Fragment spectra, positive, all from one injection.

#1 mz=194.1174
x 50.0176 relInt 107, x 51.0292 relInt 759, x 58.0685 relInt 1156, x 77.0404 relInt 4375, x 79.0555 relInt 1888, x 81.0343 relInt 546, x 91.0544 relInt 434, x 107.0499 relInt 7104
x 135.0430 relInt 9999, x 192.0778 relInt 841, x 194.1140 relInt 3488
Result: Ion formula C11H16NO2+; adduct and structure open. Eluted at 29.7 min.
Peak formulas, by exact mass: 79.0555 = C6H7+; 81.0343 = C5H5O+; 91.0544 = C7H7+; 107.0499 = C7H7O+; 135.0430 = C8H7O2+

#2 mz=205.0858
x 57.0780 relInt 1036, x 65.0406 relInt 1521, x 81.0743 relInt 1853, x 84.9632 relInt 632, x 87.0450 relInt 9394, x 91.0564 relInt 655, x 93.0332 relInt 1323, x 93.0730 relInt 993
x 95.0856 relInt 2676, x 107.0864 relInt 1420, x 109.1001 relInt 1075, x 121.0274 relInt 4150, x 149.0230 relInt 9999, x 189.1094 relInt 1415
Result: Ion formula C12H13O3+; adduct and structure open. Eluted at 29.7 min.
Peak formulas, by exact mass: 87.0450 = C4H7O2+; 93.0332 = C6H5O+; 107.0864 = C8H11+; 121.0274 = C7H5O2+; 149.0230 = C8H5O3+

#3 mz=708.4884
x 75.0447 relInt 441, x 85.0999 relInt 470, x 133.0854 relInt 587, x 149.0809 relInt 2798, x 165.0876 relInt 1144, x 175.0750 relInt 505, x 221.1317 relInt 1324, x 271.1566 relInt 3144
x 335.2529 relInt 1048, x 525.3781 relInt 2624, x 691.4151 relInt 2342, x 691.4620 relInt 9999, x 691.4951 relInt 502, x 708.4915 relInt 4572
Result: Ion formula C36H70NO12+; adduct and structure open. Eluted at 30.4 min.
Peak formulas, by exact mass: 75.0447 = C3H7O2+; 133.0854 = C6H13O3+; 149.0809 = C6H13O4+; 175.0750 = C11H11O2+; 221.1317 = C17H17+; 691.4620 = C36H67O12+; 708.4915 = C36H70NO12+ precursor

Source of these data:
Source given for the study: vinegar
Acquired on: Agilent 5977B,  TripleTOF5600
This injection: material: commercial vinegar
Data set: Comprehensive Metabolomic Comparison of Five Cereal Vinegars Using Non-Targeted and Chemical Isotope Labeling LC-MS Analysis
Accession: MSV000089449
